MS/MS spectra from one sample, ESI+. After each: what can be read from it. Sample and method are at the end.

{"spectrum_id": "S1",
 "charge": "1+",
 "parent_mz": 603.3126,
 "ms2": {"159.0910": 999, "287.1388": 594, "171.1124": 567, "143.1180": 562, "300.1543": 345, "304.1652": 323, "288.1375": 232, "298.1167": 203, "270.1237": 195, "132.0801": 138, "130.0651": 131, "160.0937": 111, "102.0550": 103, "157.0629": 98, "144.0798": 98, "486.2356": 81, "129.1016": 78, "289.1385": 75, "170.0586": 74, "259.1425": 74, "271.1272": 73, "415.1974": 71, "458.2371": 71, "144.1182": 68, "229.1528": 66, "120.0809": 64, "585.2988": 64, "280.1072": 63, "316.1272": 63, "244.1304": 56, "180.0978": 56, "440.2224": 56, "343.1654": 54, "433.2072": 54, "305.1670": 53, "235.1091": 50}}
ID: Likely formula C29H42N6O8 ([M+H]+, ion C29H43N6O8+). Class: Polypeptides. Observed at 4.7 min.
Annotated peaks: 102.0550 C4H8NO2+; 120.0809 C8H10N+; 129.1016 C6H13N2O+; 130.0651 C9H8N+; 132.0801 C9H10N+; 143.1180 C7H15N2O+; 144.0798 C10H10N+; 159.0910 C10H11N2+; 171.1124 C8H15N2O2+; 180.0978 C5H14N3O4+; 270.1237 C15H16N3O2+; 280.1072 C16H14N3O2+; 287.1388 C16H19N2O3+; 300.1543 C13H22N3O5+; 304.1652 C16H22N3O3+; 343.1654 C19H23N2O4+; 415.1974 C21H27N4O5+; 433.2072 C21H29N4O6+; 458.2371 C23H32N5O5+; 486.2356 C24H32N5O6+; 585.2988 C29H41N6O7+ (loss of H2O)

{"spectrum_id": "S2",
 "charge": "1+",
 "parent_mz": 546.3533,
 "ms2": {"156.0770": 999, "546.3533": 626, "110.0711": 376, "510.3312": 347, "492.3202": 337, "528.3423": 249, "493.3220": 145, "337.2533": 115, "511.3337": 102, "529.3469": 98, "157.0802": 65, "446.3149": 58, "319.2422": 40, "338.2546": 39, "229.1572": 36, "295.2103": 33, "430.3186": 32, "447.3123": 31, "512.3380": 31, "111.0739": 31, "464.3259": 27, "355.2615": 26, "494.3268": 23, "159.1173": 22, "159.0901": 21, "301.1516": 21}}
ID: C30H47N3O6, seen as [M+H]+. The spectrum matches His-CA, O=C(O)C(Cc1c[nH]cn1)NC(=O)CCC(C)C1CCC2C3C(O)CC4CC(O)CCC4(C)C3CC(O)C12C (MSI level 2). Stereochemistry is not determined. Observed at 4.8 min.
Annotated peaks: 110.0711 C5H8N3+ histidine immonium; 156.0770 C6H10N3O2+ (piece *NC(Cc1c[nH]cn1)C(=O)O); 159.1173 C12H15+; 229.1572 C16H21O+; 295.2103 C14H31O6+; 319.2422 C24H31+; 337.2533 C24H33O+; 355.2615 C24H35O2+; 446.3149 C29H40N3O+; 464.3259 C29H42N3O2+ (loss of CH6O4); 492.3202 C30H42N3O3+ (loss of 3 H2O); 510.3312 C30H44N3O4+ (loss of 2 H2O); 528.3423 C30H46N3O5+ (loss of H2O); 546.3533 precursor

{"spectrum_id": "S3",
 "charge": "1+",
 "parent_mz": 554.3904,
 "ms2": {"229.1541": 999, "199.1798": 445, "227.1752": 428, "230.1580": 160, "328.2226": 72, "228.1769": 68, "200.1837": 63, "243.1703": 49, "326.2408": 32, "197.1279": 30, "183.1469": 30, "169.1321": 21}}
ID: Likely formula C28H51N5O6 ([M+H]+, ion C28H52N5O6+). Class: Polypeptides. Observed at 4.8 min.
Annotated peaks: 199.1798 C11H23N2O+; 227.1752 C12H23N2O2+; 229.1541 C11H21N2O3+; 243.1703 C12H23N2O3+; 328.2226 C16H30N3O4+

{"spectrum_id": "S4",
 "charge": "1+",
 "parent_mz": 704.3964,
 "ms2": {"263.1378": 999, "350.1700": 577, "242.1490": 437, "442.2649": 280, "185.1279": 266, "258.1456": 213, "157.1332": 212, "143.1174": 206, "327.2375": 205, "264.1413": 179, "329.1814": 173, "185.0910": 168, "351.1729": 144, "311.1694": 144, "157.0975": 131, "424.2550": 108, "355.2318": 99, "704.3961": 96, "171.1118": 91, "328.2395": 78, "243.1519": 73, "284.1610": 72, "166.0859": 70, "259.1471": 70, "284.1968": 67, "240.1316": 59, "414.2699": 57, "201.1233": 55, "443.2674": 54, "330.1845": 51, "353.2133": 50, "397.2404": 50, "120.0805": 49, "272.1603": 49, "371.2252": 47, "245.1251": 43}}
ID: Likely formula C34H53N7O9 ([M+H]+, ion C34H54N7O9+). Class: Polypeptides. Observed at 4.9 min.
Annotated peaks: 120.0805 C8H10N+; 143.1174 C7H15N2O+; 157.0975 C7H13N2O2+; 157.1332 C8H17N2O+; 166.0859 C9H12NO2+; 171.1118 C8H15N2O2+; 185.0910 C8H13N2O3+; 185.1279 C9H17N2O2+; 201.1233 C9H17N2O3+; 242.1490 C11H20N3O3+; 245.1251 C9H17N4O4+; 263.1378 C14H19N2O3+; 284.1968 C14H26N3O3+; 327.2375 C16H31N4O3+; 353.2133 C12H29N6O6+; 442.2649 C20H36N5O6+; 704.3961 precursor

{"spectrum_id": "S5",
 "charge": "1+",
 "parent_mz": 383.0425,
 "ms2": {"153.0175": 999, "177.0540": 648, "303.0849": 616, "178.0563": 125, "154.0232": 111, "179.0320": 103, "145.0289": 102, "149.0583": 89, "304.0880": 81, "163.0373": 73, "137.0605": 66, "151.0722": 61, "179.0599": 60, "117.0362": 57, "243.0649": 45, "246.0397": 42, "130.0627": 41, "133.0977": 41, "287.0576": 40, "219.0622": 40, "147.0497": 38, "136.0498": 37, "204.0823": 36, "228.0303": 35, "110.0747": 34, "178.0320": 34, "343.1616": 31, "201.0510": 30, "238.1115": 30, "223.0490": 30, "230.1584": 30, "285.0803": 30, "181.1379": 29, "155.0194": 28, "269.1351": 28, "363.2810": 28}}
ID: Likely formula C16H14O9S ([M+H]+, ion C16H15O9S+). Observed at 5.1 min.
Annotated peaks: 117.0362 C5H9OS+; 137.0605 C8H9O2+; 145.0289 C9H5O2+; 149.0583 C9H9O2+; 153.0175 C7H5O4+; 177.0540 C10H9O3+; 243.0649 C14H11O4+; 303.0849 C16H15O6+ (loss of SO3)
Structure candidates for C16H14O9S [M+H]+, most likely first: 9% Hesperetin 7-sulfate, COc1ccc(C2CC(=O)c3c(O)cc(OS(=O)(=O)O)cc3O2)cc1O; 4% COc1cc(C2CC(=O)c3c(O)cc(OS(=O)(=O)O)cc3O2)ccc1O; 87% not listed

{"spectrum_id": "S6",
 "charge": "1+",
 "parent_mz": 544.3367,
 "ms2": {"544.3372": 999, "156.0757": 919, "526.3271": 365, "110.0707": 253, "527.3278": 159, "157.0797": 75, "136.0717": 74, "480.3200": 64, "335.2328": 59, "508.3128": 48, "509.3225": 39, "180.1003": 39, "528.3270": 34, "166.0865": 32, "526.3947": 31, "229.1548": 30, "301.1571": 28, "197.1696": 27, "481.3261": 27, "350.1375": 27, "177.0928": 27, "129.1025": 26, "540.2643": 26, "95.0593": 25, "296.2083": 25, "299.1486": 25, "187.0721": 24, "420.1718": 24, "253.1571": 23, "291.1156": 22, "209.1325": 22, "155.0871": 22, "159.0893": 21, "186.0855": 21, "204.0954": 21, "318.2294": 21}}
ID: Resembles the [M+H]+ spectrum of His-CDCA (CC(CCC(=O)NC(Cc1c[nH]cn1)C(=O)O)C1CCC2C3C(O)CC4CC(O)CCC4(C)C3CCC12C, m/z 530.3588); the precursor differs by +O -H2. Formula C30H45N3O6, [M+H]+. The link is tentative. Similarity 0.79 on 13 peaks. Observed at 5.1 min.
Annotated peaks: 95.0593 C5H7N2+; 110.0707 C5H8N3+; 156.0757 C6H10N3O2+; 229.1548 C11H21N2O3+; 335.2328 C19H31N2O3+; 480.3200 C29H42N3O3+ (loss of CH2O2 + H2O); 508.3128 C30H42N3O4+ (loss of 2 H2O); 526.3271 C30H44N3O5+ (loss of H2O); 544.3372 precursor

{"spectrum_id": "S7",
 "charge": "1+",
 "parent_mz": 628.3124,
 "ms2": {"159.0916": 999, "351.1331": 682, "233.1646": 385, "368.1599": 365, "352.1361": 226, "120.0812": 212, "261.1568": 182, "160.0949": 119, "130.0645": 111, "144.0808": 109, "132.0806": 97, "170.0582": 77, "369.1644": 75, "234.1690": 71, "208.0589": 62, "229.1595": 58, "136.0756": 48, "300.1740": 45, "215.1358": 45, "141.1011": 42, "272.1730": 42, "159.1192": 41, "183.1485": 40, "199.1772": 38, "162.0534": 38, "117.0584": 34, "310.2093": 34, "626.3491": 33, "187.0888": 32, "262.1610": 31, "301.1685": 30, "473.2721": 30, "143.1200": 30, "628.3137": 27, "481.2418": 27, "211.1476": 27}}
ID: Likely formula C35H41N5O6 ([M+H]+, ion C35H42N5O6+). Class: Polypeptides. Observed at 5.2 min.
Annotated peaks: 120.0812 C8H10N+; 130.0645 C9H8N+; 132.0806 C9H10N+; 136.0756 C8H10NO+; 141.1011 C7H13N2O+; 144.0808 C10H10N+; 159.0916 C10H11N2+; 229.1595 C16H21O+; 233.1646 C14H21N2O+; 300.1740 C22H22N+; 351.1331 C20H19N2O4+; 368.1599 C20H22N3O4+; 628.3137 precursor
Structure candidates for C35H41N5O6 [M+H]+, most likely first: 9% CCC(C)C(NC(=O)C(N)Cc1ccccc1)C(=O)NC(Cc1c[nH]c2ccccc12)C(=O)NC(Cc1ccc(O)cc1)C(=O)O (in silico); 4% CC(C)CC(NC(=O)C(N)Cc1ccccc1)C(=O)NC(Cc1c[nH]c2ccccc12)C(=O)NC(Cc1ccc(O)cc1)C(=O)O (in silico); 87% not listed

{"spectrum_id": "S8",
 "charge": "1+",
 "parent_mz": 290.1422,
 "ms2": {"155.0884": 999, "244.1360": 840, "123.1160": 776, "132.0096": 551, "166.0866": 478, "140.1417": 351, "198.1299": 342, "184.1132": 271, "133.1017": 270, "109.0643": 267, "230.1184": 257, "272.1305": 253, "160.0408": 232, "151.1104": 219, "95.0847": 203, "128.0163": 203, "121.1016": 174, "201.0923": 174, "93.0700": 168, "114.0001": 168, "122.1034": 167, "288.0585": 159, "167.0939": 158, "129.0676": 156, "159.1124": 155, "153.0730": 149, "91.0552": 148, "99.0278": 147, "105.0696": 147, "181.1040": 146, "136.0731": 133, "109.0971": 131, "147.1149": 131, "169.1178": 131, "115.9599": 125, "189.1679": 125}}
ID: Likely formula C13H23NO4S ([M+H]+, ion C13H24NO4S+). Class: Carboxylic acids and derivatives. Observed at 5.3 min.
Annotated peaks: 91.0552 C7H7+; 93.0700 C7H9+; 95.0847 C7H11+; 105.0696 C8H9+; 109.0643 C7H9O+; 114.0001 C4H4NOS+; 121.1016 C9H13+; 123.1160 C9H15+; 128.0163 C5H6NOS+; 133.1017 C10H13+; 151.1104 C10H15O+; 153.0730 C9H13S+; 155.0884 C9H15S+; 166.0866 C9H12NO2+; 167.0939 C9H13NO2+•; 181.1040 C11H17S+; 198.1299 C11H20NS+ (loss of C2H4O4); 244.1360 C12H22NO2S+ (loss of CH2O2); 272.1305 C13H22NO3S+ (loss of H2O)

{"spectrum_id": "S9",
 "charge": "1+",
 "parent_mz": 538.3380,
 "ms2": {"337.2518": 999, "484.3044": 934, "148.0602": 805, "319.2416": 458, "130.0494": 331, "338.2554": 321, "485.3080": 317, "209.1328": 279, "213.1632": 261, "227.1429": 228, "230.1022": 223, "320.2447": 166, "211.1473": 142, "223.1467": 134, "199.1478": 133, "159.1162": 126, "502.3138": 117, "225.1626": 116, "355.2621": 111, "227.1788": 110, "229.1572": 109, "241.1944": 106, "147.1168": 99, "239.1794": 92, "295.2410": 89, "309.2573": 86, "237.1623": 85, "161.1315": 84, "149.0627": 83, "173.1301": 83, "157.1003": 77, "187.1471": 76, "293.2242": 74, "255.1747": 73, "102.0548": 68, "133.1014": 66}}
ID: [M+H]+, C29H47NO8, CC(CCC(=O)NC(CCC(=O)O)C(=O)O)C1CCC2C3C(O)CC4CC(O)CCC4(C)C3CC(O)C12C, Glu-CA [level 2]. Observed at 5.4 min.
Annotated peaks: 102.0548 C4H8NO2+; 130.0494 C5H8NO3+; 133.1014 C10H13+; 147.1168 C11H15+; 148.0602 C5H10NO4+ (piece *NC(CCC(=O)O)C(=O)O); 157.1003 C12H13+; 159.1162 C12H15+; 161.1315 C12H17+; 187.1471 C14H19+; 199.1478 C15H19+; 209.1328 C16H17+; 211.1473 C16H19+; 213.1632 C16H21+; 223.1467 C17H19+; 225.1626 C17H21+; 227.1429 C16H19O+; 227.1788 C17H23+; 229.1572 C16H21O+; 230.1022 C10H16NO5+ (piece *C(C)CCC(=O)NC(CCC(=O)O)C(=O)O); 237.1623 C18H21+; 241.1944 C18H25+; 255.1747 C18H23O+; 293.2242 C22H29+; 295.2410 C22H31+; 309.2573 C23H33+; 355.2621 C24H35O2+; 484.3044 C29H42NO5+ (loss of 3 H2O); 502.3138 C29H44NO6+ (loss of 2 H2O)

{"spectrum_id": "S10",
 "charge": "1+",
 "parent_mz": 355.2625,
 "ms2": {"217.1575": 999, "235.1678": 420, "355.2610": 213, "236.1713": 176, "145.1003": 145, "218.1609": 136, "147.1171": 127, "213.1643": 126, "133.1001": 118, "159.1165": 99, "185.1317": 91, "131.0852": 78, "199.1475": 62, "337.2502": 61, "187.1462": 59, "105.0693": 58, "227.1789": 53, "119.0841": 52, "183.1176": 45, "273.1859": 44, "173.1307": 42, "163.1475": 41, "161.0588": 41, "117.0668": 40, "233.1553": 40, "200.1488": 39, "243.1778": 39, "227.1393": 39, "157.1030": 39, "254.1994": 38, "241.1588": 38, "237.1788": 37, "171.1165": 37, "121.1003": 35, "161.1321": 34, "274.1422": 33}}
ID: Composition C24H35O2+; not identified further. Class: Steroids and steroid derivatives. Observed at 5.5 min.
Annotated peaks: 105.0693 C8H9+; 131.0852 C10H11+; 133.1001 C10H13+; 145.1003 C11H13+; 147.1171 C11H15+; 159.1165 C12H15+; 161.0588 C10H9O2+; 163.1475 C12H19+; 183.1176 C14H15+; 185.1317 C14H17+; 199.1475 C15H19+; 213.1643 C16H21+; 217.1575 C15H21O+; 227.1789 C17H23+; 235.1678 C15H23O2+; 273.1859 C18H25O2+ (loss of C6H10); 337.2502 C24H33O+ (loss of H2O); 355.2610 precursor

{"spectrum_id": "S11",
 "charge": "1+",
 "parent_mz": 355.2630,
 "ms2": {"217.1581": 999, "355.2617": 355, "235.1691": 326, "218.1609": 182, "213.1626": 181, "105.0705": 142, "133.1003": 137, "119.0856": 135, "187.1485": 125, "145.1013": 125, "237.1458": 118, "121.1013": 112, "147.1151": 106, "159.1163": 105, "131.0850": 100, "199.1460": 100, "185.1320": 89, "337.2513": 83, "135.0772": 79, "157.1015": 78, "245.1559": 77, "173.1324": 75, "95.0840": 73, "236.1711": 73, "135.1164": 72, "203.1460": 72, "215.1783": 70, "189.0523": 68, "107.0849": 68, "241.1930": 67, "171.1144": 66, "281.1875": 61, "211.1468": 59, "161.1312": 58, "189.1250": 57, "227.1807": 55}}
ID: Composition C24H35O2+; not identified further. Observed at 5.6 min.
Annotated peaks: 105.0705 C8H9+; 107.0849 C8H11+; 119.0856 C9H11+; 121.1013 C9H13+; 131.0850 C10H11+; 133.1003 C10H13+; 135.1164 C10H15+; 145.1013 C11H13+; 157.1015 C12H13+; 159.1163 C12H15+; 161.1312 C12H17+; 173.1324 C13H17+; 185.1320 C14H17+; 187.1485 C14H19+; 211.1468 C16H19+; 213.1626 C16H21+; 215.1783 C16H23+; 217.1581 C15H21O+; 227.1807 C17H23+; 235.1691 C15H23O2+; 241.1930 C18H25+; 281.1875 C20H25O+ (loss of C4H10O); 337.2513 C24H33O+ (loss of H2O); 355.2617 precursor

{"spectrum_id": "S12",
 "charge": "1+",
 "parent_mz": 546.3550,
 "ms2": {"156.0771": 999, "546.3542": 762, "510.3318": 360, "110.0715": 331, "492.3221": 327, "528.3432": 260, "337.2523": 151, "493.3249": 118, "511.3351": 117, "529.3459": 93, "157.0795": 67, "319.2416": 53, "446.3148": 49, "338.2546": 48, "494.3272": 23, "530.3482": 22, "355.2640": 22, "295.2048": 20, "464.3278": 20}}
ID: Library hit: His-CA; C30H47N3O6; [M+H]+; CC(CCC(=O)NC(Cc1c[nH]cn1)C(=O)O)C1CCC2C3C(O)CC4CC(O)CCC4(C)C3CC(O)C12C. Observed at 5.6 min.
Annotated peaks: 110.0715 C5H8N3+ histidine immonium; 156.0771 C6H10N3O2+ (piece *NC(Cc1c[nH]cn1)C(=O)O); 295.2048 C21H27O+; 319.2416 C24H31+; 337.2523 C24H33O+; 355.2640 C24H35O2+; 446.3148 C29H40N3O+; 464.3278 C29H42N3O2+ (loss of CH6O4); 492.3221 C30H42N3O3+ (loss of 3 H2O); 510.3318 C30H44N3O4+ (loss of 2 H2O); 528.3432 C30H46N3O5+ (loss of H2O); 546.3542 precursor

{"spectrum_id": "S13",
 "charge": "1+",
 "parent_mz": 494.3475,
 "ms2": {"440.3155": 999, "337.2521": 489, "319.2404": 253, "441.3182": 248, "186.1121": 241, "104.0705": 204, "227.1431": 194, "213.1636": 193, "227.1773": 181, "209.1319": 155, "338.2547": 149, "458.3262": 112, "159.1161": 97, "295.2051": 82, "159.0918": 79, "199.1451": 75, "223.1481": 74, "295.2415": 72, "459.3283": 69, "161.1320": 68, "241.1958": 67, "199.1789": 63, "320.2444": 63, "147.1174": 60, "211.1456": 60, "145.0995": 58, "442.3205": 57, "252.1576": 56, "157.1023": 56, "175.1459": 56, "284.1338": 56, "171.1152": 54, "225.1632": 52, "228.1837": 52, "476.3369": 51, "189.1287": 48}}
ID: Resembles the [M+H]+ spectrum of Pro-CA (CC(CCC(=O)N1CCCC1C(=O)O)C1CCC2C3C(O)CC4CC(O)CCC4(C)C3CC(O)C12C, m/z 506.3476); the precursor differs by -C. So [M+H]+ of C28H47NO6. Treat the relationship as a lead only. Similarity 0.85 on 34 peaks. Observed at 5.6 min.
Annotated peaks: 104.0705 C4H10NO2+; 147.1174 C11H15+; 159.1161 C12H15+; 161.1320 C12H17+; 186.1121 C9H16NO3+; 209.1319 C16H17+; 213.1636 C16H21+; 225.1632 C17H21+; 227.1431 C16H19O+; 241.1958 C18H25+; 252.1576 C14H22NO3+; 440.3155 C28H42NO3+ (loss of 3 H2O); 458.3262 C28H44NO4+ (loss of 2 H2O)

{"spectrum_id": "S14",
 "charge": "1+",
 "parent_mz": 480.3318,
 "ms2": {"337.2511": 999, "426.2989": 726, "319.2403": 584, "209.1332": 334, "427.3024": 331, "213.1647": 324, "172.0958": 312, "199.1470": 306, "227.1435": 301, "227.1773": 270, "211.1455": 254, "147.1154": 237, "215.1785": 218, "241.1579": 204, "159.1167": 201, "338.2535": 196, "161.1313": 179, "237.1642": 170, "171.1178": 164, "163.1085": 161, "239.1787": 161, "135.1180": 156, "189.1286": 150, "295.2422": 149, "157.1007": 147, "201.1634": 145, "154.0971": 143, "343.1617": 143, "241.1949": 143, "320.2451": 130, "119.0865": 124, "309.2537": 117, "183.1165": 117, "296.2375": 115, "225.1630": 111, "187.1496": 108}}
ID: Formula C27H45NO6, ion [M+H]+. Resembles Ala-CA (CC(NC(=O)CCC(C)C1CCC2C3C(O)CC4CC(O)CCC4(C)C3CC(O)C12C)C(=O)O) but not peak for peak; possibly an isomer. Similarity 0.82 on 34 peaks. Observed at 5.6 min.
Annotated peaks: 119.0865 C9H11+; 147.1154 C11H15+; 157.1007 C12H13+; 159.1167 C12H15+; 161.1313 C12H17+; 171.1178 C13H15+; 172.0958 C8H14NO3+; 183.1165 C14H15+; 199.1470 C15H19+; 201.1634 C15H21+; 209.1332 C16H17+; 213.1647 C16H21+; 225.1630 C17H21+; 227.1435 C16H19O+; 237.1642 C18H21+; 239.1787 C18H23+; 241.1579 C17H21O+; 241.1949 C18H25+; 319.2403 C24H31+; 337.2511 C24H33O+; 426.2989 C27H40NO3+ (loss of 3 H2O)

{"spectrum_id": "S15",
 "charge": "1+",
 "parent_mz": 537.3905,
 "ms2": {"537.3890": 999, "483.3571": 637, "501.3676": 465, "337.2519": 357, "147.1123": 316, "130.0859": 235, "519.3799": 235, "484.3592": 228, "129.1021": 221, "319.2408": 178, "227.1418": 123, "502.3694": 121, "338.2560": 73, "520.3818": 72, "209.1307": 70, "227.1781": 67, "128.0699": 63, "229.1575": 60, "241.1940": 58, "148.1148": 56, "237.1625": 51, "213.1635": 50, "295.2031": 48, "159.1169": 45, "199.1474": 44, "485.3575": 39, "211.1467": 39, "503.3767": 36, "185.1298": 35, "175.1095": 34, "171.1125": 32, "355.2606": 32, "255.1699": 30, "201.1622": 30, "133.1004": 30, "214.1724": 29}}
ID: [M+H]+, C30H52N2O6, CC(CCC(=O)NC(CCCCN)C(=O)O)C1CCC2C3C(O)CC4CC(O)CCC4(C)C3CC(O)C12C, Lys-CA [level 2]. Observed at 5.7 min.
Annotated peaks: 128.0699 C6H10NO2+; 129.1021 C6H13N2O+; 130.0859 C6H12NO2+ (piece *C(CCCCN)C(=O)O); 147.1123 C6H15N2O2+ (piece *NC(CCCCN)C(=O)O); 159.1169 C12H15+; 199.1474 C15H19+; 209.1307 C16H17+; 211.1467 C16H19+; 213.1635 C16H21+; 227.1418 C16H19O+; 227.1781 C17H23+; 229.1575 C16H21O+; 237.1625 C18H21+; 241.1940 C18H25+; 255.1699 C13H23N2O3+; 355.2606 C19H35N2O4+; 483.3571 C30H47N2O3+ (loss of 3 H2O); 485.3575 C26H49N2O6+ (loss of C4H4); 501.3676 C30H49N2O4+ (loss of 2 H2O); 519.3799 C30H51N2O5+ (loss of H2O); 537.3890 precursor

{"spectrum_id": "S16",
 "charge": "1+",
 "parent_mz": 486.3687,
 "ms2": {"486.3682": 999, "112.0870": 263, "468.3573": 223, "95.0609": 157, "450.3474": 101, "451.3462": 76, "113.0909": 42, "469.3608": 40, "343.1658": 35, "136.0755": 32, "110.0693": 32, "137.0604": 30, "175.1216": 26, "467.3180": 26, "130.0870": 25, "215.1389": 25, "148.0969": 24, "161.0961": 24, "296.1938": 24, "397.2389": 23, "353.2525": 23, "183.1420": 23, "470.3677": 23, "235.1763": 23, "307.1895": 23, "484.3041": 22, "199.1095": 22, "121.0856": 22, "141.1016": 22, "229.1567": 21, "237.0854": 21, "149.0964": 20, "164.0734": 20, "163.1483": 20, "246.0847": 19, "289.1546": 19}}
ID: Likely formula C29H47N3O3 ([M+H]+, ion C29H48N3O3+). Observed at 5.7 min.
Annotated peaks: 95.0609 C5H7N2+; 112.0870 C5H10N3+; 121.0856 C5H13O3+; 130.0870 C6H12NO2+; 136.0755 C8H10NO+; 137.0604 C8H9O2+; 141.1016 C7H13N2O+; 148.0969 C6H14NO3+; 149.0964 C10H13O+; 161.0961 C11H13O+; 163.1483 C12H19+; 175.1216 C11H15N2+; 215.1389 C10H19N2O3+; 289.1546 C16H21N2O3+; 450.3474 C29H44N3O+ (loss of 2 H2O); 468.3573 C29H46N3O2+ (loss of H2O); 486.3682 precursor
Structure candidates for C29H47N3O3 [M+H]+, most likely first: 26% CC(CCC(=O)O)C1CCC2C3C(O)CC4CC(NCCc5c[nH]cn5)CCC4(C)C3CCC12C; 5% CC(CCC(=O)NCCc1cnc[nH]1)C1CCC2C3CC(O)C4CC(O)CCC4(C)C3CCC12C (in silico); 3% CC(CCC(=O)NCCc1cnc[nH]1)C1CCC2C3C(O)CC4CC(O)CCC4(C)C3CCC12C (in silico); 66% not listed

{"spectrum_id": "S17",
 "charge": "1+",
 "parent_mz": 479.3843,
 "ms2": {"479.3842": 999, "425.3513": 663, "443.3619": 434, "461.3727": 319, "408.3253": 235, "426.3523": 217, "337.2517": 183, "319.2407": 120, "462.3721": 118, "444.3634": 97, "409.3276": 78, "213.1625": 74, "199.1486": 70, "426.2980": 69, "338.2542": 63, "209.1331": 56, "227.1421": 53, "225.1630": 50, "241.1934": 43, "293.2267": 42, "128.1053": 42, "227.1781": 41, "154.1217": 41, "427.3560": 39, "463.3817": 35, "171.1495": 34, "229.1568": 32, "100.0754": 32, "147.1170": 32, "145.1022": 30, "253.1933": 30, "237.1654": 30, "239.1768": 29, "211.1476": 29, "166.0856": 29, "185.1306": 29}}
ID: Level 3: C28H50N2O4 | [M+H]+ | Putrescine-CA or isomer | C1CC(C(C)CCC(=O)NCCCCN)C2(C)C(O)CC3C(C(O)CC4CC(O)CCC43C)C12. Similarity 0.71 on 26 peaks. Observed at 5.7 min.
Annotated peaks: 100.0754 C5H10NO+; 147.1170 C11H15+; 154.1217 C9H16NO+; 171.1495 C9H19N2O+; 199.1486 C15H19+; 209.1331 C16H17+; 211.1476 C16H19+; 213.1625 C16H21+; 225.1630 C17H21+; 227.1421 C16H19O+; 227.1781 C17H23+; 229.1568 C16H21O+; 408.3253 C28H42NO+ (loss of H9NO3); 425.3513 C28H45N2O+ (loss of 3 H2O); 443.3619 C28H47N2O2+ (loss of 2 H2O); 461.3727 C28H49N2O3+ (loss of H2O); 479.3842 precursor

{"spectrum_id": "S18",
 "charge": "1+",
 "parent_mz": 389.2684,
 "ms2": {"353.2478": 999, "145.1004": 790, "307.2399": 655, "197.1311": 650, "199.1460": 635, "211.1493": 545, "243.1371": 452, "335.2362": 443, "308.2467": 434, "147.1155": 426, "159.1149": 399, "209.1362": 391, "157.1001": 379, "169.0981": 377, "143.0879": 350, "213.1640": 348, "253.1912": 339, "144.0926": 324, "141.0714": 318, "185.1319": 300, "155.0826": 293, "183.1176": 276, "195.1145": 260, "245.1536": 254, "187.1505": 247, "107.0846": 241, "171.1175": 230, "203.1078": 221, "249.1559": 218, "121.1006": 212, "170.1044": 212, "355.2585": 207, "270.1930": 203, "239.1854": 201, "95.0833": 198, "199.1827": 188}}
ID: Composition C24H37O4+; not identified further. Class: Steroids and steroid derivatives. Observed at 5.8 min.
Annotated peaks: 107.0846 C8H11+; 121.1006 C9H13+; 144.0926 C11H12+•; 145.1004 C11H13+; 147.1155 C11H15+; 157.1001 C12H13+; 171.1175 C13H15+; 183.1176 C14H15+; 185.1319 C14H17+; 197.1311 C15H17+; 203.1078 C13H15O2+; 213.1640 C16H21+; 243.1371 C16H19O2+; 245.1536 C16H21O2+; 307.2399 C23H31+ (loss of CH6O4); 335.2362 C24H31O+ (loss of 3 H2O); 353.2478 C24H33O2+ (loss of 2 H2O)

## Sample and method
Listed for the study as a whole: Homo sapiens, Rattus norvegicus
Mass spectrometer: maXis
Preparation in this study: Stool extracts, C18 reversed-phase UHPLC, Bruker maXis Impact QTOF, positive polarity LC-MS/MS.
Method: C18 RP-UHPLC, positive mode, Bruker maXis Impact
Material: stool
Study: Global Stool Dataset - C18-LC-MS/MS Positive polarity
Tags: Stool
